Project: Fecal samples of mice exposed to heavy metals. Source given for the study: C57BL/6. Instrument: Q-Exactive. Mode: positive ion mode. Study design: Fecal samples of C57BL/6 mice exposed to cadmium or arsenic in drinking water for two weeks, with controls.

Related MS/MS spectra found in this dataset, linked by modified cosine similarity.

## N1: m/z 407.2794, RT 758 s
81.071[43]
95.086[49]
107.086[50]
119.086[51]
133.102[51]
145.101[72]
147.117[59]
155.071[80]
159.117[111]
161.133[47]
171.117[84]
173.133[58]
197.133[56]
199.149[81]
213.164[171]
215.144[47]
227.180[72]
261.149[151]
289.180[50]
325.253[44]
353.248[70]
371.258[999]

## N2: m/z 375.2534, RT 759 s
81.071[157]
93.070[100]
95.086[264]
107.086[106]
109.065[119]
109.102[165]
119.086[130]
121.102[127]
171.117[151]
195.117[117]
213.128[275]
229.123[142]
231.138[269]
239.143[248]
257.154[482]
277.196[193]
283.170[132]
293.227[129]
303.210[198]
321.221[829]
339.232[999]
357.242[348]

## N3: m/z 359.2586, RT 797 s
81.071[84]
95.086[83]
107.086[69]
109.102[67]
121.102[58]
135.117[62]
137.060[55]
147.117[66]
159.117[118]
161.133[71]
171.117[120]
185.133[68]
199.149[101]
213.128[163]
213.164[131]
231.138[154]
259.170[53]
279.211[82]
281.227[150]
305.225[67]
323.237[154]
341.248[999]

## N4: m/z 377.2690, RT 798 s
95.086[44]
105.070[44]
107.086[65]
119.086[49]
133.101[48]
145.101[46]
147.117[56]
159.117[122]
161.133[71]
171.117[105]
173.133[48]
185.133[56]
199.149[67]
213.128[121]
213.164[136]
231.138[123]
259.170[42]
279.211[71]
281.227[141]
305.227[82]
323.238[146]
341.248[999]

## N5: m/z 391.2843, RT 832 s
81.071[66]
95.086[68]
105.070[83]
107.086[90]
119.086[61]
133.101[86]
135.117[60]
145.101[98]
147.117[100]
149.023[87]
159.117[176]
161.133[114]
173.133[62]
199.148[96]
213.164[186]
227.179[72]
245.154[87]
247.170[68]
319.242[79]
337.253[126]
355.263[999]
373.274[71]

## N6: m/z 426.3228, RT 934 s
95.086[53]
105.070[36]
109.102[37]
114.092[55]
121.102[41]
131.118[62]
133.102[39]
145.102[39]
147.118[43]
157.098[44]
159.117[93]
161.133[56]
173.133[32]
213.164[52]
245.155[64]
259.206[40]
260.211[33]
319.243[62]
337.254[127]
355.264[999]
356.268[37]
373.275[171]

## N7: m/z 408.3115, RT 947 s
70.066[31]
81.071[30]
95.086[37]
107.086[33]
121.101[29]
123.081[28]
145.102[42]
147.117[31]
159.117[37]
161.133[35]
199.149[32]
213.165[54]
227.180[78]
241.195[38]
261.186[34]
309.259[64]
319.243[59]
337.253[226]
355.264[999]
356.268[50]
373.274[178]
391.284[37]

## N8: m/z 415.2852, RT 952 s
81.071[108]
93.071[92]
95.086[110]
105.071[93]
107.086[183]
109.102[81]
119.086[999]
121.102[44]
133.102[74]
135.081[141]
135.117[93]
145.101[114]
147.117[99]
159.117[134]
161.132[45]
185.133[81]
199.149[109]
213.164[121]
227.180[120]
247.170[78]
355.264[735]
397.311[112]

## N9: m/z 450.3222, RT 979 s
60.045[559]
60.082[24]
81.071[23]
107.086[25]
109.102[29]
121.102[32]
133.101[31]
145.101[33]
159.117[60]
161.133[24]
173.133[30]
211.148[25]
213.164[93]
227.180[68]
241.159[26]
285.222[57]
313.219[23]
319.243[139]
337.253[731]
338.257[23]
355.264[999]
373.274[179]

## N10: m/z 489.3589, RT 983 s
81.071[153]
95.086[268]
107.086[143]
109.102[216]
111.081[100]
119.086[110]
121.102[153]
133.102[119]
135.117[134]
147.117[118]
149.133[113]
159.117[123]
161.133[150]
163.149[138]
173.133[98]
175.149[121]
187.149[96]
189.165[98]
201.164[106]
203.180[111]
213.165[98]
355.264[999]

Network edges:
N1 - N5: 15.995 (+O)
N6 - N5: 35.038 (+H5NO)
N5 - N4: 14.015 (+CH2)
N7 - N5: 17.027 (+H3N)
N10 - N5: 98.075 (+C6H10O)
N8 - N5: 24.001 (+C2)
N4 - N3: 18.010 (+H2O)
N4 - N2: 2.016 (+H2)
N9 - N7: 42.011 (+C2H2O)

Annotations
N5: C24H40O5, seen as [M+H-H2O]+. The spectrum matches cholic acid, C1C(O)CCC2(C)C1CC(O)C1C2CC(O)C2(C)C(C(C)CCC(=O)O)CCC12 (MSI level 2). Ambiguous: 1,3,12-Trihydroxycholan-24-oic acid (CC(CCC(=O)O)C1CCC2C3CCC4CC(O)CC(O)C4(C)C3CC(O)C12C) fits too. Belongs to Lipids and lipid-like molecules / Steroids and steroid derivatives.
N1: Peaks explained: 371.258 C24H35O3+, 261.149 C16H21O3+, 213.164 C16H21+, 199.149 C15H19+, 171.117 C13H15+, 159.117 C12H15+. Level 3: related to the [M+H-H2O]+ ion of cholic acid, CC(CCC(=O)O)C1CCC2C3C(O)CC4CC(O)CCC4(C)C3CC(O)C12C, with +O (+15.9949 Da). Ion formula C24H39O5+. Reads as an extra oxygen (hydroxylated or oxidized form). The formula is firmer than the structure.
N6: The ion is C24H44NO5+. Class: Steroids and steroid derivatives.
N4: Level 2: C23H38O5 | [M+H-H2O]+ | CC(CC(=O)O)C1CCC2C3C(O)CC4CC(O)CCC4(C)C3CC(O)C12C
N7: The ion is C24H42NO4+. Class: Steroids and steroid derivatives. (p = 1.00)
N10: The ion is C30H49O5+. (p = 1.00)
N8: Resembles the [M+H-2H2O]+ spectrum of cholic acid (CC(CCC(=O)O)C1CCC2C3C(O)CC4CC(O)CCC4(C)C3CC(O)C12C, m/z 373.2737); the precursor differs by +C2H2O. Ion formula C26H39O4+. Treat the relationship as a lead only.
N3: C23H35O3+; most likely C23H38O5 as [M+H-2H2O]+. No structure assigned. Class: Steroids and steroid derivatives. (p = 0.87)
N2: The ion is C23H35O4+. Class: Steroids and steroid derivatives.
N9: Assigned ions: 373.274 C24H37O3+, 355.264 C24H35O2+, 337.253 C24H33O+, 319.243 C24H31+. Ion formula probably C26H44NO5+. Class: Steroids and steroid derivatives. (p = 0.78)
